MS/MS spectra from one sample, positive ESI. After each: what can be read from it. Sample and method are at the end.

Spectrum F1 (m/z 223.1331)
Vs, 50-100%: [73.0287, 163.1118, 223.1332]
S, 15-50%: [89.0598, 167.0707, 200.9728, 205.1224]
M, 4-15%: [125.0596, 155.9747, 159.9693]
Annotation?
The ion is C13H19O3+. RT = 2.2 min.
Annotated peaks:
  223.1332: C13H19O3+ (precursor)
  205.1224: C13H17O2+ (H2O lost)
  167.0707: C9H11O3+ (C4H8 lost)
  163.1118: C11H15O+ (C2H4O2 lost)
  125.0596: C7H9O2+ (C6H10O lost)
  73.0287: C3H5O2+ (C10H14O lost)

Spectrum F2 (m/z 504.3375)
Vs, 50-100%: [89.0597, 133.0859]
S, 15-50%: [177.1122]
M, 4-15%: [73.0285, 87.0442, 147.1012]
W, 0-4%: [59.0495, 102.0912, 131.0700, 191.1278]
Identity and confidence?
C22H50NO11+; most likely C22H46O11 as [M+NH4]+. No structure assigned. RT = 2.3 min.
Chance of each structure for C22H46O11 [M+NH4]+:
  CC(O)COC(C)COCCOCCOCCOCCOCCOCCOCCOCCO (in silico) (8%)
  COCCOCCOCCOCCOCCOCCOCCOCCOCCOCCOC (8%)
  COCCOCCOCCOCCOCCOCCOCCOCCOCCOCCCO (3%)
  not listed (81%)
Annotated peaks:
  177.1122: C8H17O4+
  147.1012: C7H15O3+
  133.0859: C6H13O3+
  89.0597: C4H9O2+
  87.0442: C4H7O2+
  73.0285: C3H5O2+

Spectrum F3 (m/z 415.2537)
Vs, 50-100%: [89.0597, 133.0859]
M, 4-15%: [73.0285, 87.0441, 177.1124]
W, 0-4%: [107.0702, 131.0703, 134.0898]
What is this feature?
C18H38O10, [M+H]+: Nonaethylene glycol or an isomer (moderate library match). OCCOCCOCCOCCOCCOCCOCCOCCOCCO. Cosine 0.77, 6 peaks. RT = 2.3 min.
Annotated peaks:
  177.1124: C8H17O4+
  133.0859: C6H13O3+
  131.0703: C6H11O3+
  107.0702: C4H11O3+
  89.0597: C4H9O2+
  87.0441: C4H7O2+

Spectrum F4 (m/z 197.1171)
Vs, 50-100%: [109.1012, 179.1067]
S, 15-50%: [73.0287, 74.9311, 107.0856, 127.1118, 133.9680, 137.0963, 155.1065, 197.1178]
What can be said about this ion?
The ion is C11H17O3+. RT = 2.3 min.
Annotated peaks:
  197.1178: C11H17O3+ (precursor)
  179.1067: C11H15O2+ (H2O lost)
  155.1065: C9H15O2+ (C2H2O lost)
  137.0963: C9H13O+ (C2H4O2 lost)
  127.1118: C8H15O+ (C3H2O2 lost)
  109.1012: C8H13+ (C3H4O3 lost)
  107.0856: C8H11+ (C3H6O3 lost)
  73.0287: C3H5O2+ (C8H12O lost)

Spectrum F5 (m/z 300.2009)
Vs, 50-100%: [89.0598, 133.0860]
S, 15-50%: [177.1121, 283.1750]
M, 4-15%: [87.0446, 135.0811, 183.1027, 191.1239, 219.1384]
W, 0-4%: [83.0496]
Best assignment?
Best structure, with high confidence: Hexaethylene glycol, OCCOCCOCCOCCOCCOCCO (C12H26O7, [M+NH4]+). Class: Organooxygen compounds. RT = 2.3 min.
Chance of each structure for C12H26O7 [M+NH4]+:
  Hexaethylene glycol, OCCOCCOCCOCCOCCOCCO (92%)
  not listed (8%)
Annotated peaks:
  283.1750: C12H27O7+ (NH3 lost)
  135.0811: C9H11O+ (C3H19NO6 lost)
  133.0860: C6H13O3+ (*CCOCCOCCO)
  89.0598: C4H9O2+ (*CCOCCO)
  87.0446: C4H7O2+

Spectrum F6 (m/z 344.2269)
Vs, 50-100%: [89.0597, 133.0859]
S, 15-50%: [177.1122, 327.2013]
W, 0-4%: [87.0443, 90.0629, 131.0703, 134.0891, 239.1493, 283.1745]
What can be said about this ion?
Best structure, with high confidence: heptaethylene glycol, OCCOCCOCCOCCOCCOCCOCCO (C14H30O8, [M+NH4]+). Class: Organooxygen compounds. RT = 2.3 min.
Chance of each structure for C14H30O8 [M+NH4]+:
  heptaethylene glycol, OCCOCCOCCOCCOCCOCCOCCO (96%)
  not listed (4%)
Annotated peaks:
  327.2013: C14H31O8+ (NH3 lost)
  177.1122: C8H17O4+ (*CCOCCOCCOCCO)
  133.0859: C6H13O3+ (*CCOCCOCCO)
  89.0597: C4H9O2+ (*CCOCCO)

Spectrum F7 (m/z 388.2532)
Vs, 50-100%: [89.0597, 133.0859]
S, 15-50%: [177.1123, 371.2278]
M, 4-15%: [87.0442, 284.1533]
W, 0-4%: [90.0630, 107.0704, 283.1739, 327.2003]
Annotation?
Best structure, with high confidence: Octaethylene glycol, OCCOCCOCCOCCOCCOCCOCCOCCO (C16H34O9, [M+NH4]+). Class: Organooxygen compounds. RT = 2.3 min.
Chance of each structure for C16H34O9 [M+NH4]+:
  Octaethylene glycol, OCCOCCOCCOCCOCCOCCOCCOCCO (91%)
  not listed (9%)
Annotated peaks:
  371.2278: C16H35O9+ (NH3 lost)
  177.1123: C8H17O4+ (*CCOCCOCCOCCO)
  133.0859: C6H13O3+ (*CCOCCOCCO)
  89.0597: C4H9O2+ (*CCOCCO)
  87.0442: C4H7O2+

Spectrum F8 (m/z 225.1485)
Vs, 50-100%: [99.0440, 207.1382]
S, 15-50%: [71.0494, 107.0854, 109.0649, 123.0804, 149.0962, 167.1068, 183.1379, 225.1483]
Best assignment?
C13H21O3+; most likely C13H20O3 as [M+H]+. No structure assigned. RT = 2.4 min.
Annotated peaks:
  225.1483: C13H21O3+ (precursor)
  207.1382: C13H19O2+ (H2O lost)
  183.1379: C11H19O2+ (C2H2O lost)
  167.1068: C10H15O2+ (C3H6O lost)
  149.0962: C10H13O+ (C3H8O2 lost)
  123.0804: C8H11O+ (C5H10O2 lost)
  109.0649: C7H9O+ (C6H12O2 lost)
  107.0854: C8H11+ (C5H10O3 lost)
  99.0440: C5H7O2+ (C8H14O lost)
  71.0494: C4H7O+ (C9H14O2 lost)

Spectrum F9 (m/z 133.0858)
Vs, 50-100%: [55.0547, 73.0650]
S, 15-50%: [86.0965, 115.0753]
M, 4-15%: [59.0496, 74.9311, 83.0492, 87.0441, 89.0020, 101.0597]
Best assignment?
Formula only (level 4): ion C6H13O3+; adduct uncertain. RT = 2.4 min.
Annotated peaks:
  115.0753: C6H11O2+ (H2O lost)
  101.0597: C5H9O2+ (CH4O lost)
  87.0441: C4H7O2+ (C2H6O lost)
  83.0492: C5H7O+ (CH6O2 lost)
  73.0650: C4H9O+ (C2H4O2 lost)
  59.0496: C3H7O+ (C3H6O2 lost)
  55.0547: C4H7+ (C2H6O3 lost)

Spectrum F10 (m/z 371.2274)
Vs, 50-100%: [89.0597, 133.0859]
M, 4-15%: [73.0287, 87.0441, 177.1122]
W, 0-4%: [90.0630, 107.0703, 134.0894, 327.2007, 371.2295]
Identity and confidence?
The ion is C16H35O9+. Class: Organooxygen compounds. RT = 2.5 min.
Annotated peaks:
  371.2295: C16H35O9+ (precursor)
  177.1122: C8H17O4+ (C8H18O5 lost)
  133.0859: C6H13O3+
  89.0597: C4H9O2+
  87.0441: C4H7O2+
  73.0287: C3H5O2+

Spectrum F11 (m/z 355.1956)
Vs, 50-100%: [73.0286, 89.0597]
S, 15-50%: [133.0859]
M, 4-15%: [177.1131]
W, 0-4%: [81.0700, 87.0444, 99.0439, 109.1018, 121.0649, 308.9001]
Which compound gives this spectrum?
C15H31O9+; most likely C15H30O9 as [M+H]+. No structure assigned. Class: Carboxylic acids and derivatives. RT = 2.5 min.
Chance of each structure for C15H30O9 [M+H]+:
  O=COCCOCCOCCOCCOCCOCCOCCO (in silico) (22%)
  not listed (78%)
Annotated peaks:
  177.1131: C8H17O4+ (C7H14O5 lost)
  133.0859: C6H13O3+
  89.0597: C4H9O2+
  73.0286: C3H5O2+

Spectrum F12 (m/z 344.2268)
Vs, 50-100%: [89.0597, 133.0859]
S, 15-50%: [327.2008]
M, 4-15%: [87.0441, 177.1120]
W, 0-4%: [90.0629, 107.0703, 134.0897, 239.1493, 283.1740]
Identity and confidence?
Best structure, with high confidence: heptaethylene glycol, OCCOCCOCCOCCOCCOCCOCCO (C14H30O8, [M+NH4]+). Class: Organooxygen compounds. RT = 2.5 min.
Chance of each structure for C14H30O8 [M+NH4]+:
  heptaethylene glycol, OCCOCCOCCOCCOCCOCCOCCO (96%)
  not listed (4%)
Annotated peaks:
  327.2008: C14H31O8+ (NH3 lost)
  177.1120: C8H17O4+ (*CCOCCOCCOCCO)
  133.0859: C6H13O3+ (*CCOCCOCCO)
  89.0597: C4H9O2+ (*CCOCCO)
  87.0441: C4H7O2+

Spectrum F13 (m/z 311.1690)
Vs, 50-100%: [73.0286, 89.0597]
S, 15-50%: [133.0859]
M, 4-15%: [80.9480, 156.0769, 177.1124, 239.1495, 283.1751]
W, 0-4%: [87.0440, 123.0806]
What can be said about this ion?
C13H27O8+; most likely C13H26O8 as [M+H]+. No structure assigned. RT = 2.5 min.
Chance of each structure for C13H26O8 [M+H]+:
  O=COCCOCCOCCOCCOCCOCCO (57%)
  O=C(O)CCOCCOCCOCCOCCOCCO (3%)
  not listed (40%)
Annotated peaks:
  283.1751: C12H27O7+ (CO lost)
  239.1495: C10H23O6+ (C3H4O2 lost)
  177.1124: C8H17O4+ (C5H10O4 lost)
  133.0859: C6H13O3+ (C7H14O5 lost)
  89.0597: C4H9O2+
  73.0286: C3H5O2+

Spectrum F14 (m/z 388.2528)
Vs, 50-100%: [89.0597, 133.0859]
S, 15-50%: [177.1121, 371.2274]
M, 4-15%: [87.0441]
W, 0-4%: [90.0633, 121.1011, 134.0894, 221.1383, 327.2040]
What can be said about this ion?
Best structure, with high confidence: Octaethylene glycol, OCCOCCOCCOCCOCCOCCOCCOCCO (C16H34O9, [M+NH4]+). RT = 2.5 min.
Chance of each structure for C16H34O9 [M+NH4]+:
  Octaethylene glycol, OCCOCCOCCOCCOCCOCCOCCOCCO (90%)
  not listed (10%)
Annotated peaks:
  371.2274: C16H35O9+ (NH3 lost)
  177.1121: C8H17O4+ (*CCOCCOCCOCCO)
  133.0859: C6H13O3+ (*CCOCCOCCO)
  89.0597: C4H9O2+ (*CCOCCO)
  87.0441: C4H7O2+

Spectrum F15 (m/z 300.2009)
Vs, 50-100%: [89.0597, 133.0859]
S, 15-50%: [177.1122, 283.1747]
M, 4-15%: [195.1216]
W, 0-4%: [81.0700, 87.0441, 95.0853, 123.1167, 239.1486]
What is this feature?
Best structure, with high confidence: Hexaethylene glycol, OCCOCCOCCOCCOCCOCCO (C12H26O7, [M+NH4]+). RT = 2.5 min.
Chance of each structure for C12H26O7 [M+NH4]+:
  Hexaethylene glycol, OCCOCCOCCOCCOCCOCCO (93%)
  not listed (7%)
Annotated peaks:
  283.1747: C12H27O7+ (NH3 lost)
  133.0859: C6H13O3+ (*CCOCCOCCO)
  89.0597: C4H9O2+ (*CCOCCO)

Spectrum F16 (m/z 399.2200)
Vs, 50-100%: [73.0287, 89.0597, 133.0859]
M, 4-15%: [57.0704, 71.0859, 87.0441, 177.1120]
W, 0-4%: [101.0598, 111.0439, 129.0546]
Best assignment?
C17H35O10+; most likely C17H34O10 as [M+H]+. No structure assigned. RT = 2.6 min.
Chance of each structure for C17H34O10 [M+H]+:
  O=COCCOCCOCCOCCOCCOCCOCCOCCO (in silico) (17%)
  O=C(O)CCOCCOCCOCCOCCOCCOCCOCCO (15%)
  not listed (68%)
Annotated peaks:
  177.1120: C8H17O4+
  133.0859: C6H13O3+
  89.0597: C4H9O2+
  87.0441: C4H7O2+
  73.0287: C3H5O2+
  71.0859: C5H11+
  57.0704: C4H9+

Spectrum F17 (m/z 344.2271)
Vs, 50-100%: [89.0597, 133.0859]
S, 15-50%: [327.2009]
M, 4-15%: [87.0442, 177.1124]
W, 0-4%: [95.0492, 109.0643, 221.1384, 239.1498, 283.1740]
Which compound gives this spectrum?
Best structure, with high confidence: heptaethylene glycol, OCCOCCOCCOCCOCCOCCOCCO (C14H30O8, [M+NH4]+). RT = 2.7 min.
Chance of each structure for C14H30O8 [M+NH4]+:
  heptaethylene glycol, OCCOCCOCCOCCOCCOCCOCCO (96%)
  not listed (4%)
Annotated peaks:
  327.2009: C14H31O8+ (NH3 lost)
  177.1124: C8H17O4+ (*CCOCCOCCOCCO)
  133.0859: C6H13O3+ (*CCOCCOCCO)
  89.0597: C4H9O2+ (*CCOCCO)
  87.0442: C4H7O2+

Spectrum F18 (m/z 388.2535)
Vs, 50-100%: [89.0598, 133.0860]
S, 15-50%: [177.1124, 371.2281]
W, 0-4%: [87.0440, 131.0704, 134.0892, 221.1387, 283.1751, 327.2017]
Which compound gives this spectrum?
Best structure, with high confidence: Octaethylene glycol, OCCOCCOCCOCCOCCOCCOCCOCCO (C16H34O9, [M+NH4]+). Class: Organooxygen compounds. RT = 2.7 min.
Chance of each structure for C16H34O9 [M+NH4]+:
  Octaethylene glycol, OCCOCCOCCOCCOCCOCCOCCOCCO (91%)
  not listed (9%)
Annotated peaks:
  371.2281: C16H35O9+ (NH3 lost)
  177.1124: C8H17O4+ (*CCOCCOCCOCCO)
  133.0860: C6H13O3+ (*CCOCCOCCO)
  89.0598: C4H9O2+ (*CCOCCO)

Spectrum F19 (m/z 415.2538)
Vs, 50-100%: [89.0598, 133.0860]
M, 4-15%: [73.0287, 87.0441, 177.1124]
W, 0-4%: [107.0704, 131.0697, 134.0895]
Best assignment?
[M+H]+ of C18H38O10. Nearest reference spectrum Nonaethylene glycol, OCCOCCOCCOCCOCCOCCOCCOCCOCCO; the fit is partial, so an isomer is as likely. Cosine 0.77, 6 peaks. RT = 2.7 min.
Annotated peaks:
  177.1124: C8H17O4+
  133.0860: C6H13O3+
  131.0697: C6H11O3+
  107.0704: C4H11O3+
  89.0598: C4H9O2+
  87.0441: C4H7O2+

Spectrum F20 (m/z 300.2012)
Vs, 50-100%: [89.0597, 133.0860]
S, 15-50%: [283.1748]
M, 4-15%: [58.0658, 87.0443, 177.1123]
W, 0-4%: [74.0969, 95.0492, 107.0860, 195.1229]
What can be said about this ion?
Best structure, with high confidence: Hexaethylene glycol, OCCOCCOCCOCCOCCOCCO (C12H26O7, [M+NH4]+). RT = 2.8 min.
Chance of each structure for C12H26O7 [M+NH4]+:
  Hexaethylene glycol, OCCOCCOCCOCCOCCOCCO (93%)
  not listed (7%)
Annotated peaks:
  283.1748: C12H27O7+ (NH3 lost)
  133.0860: C6H13O3+ (*CCOCCOCCO)
  89.0597: C4H9O2+ (*CCOCCO)
  87.0443: C4H7O2+

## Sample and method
Source given for the study: environmental samples
Acquired on: Q Exactive
Preparation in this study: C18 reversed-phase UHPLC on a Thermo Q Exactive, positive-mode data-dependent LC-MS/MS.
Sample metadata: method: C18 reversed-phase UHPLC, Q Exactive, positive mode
Dataset: EMP 500 Metabolomics
Repository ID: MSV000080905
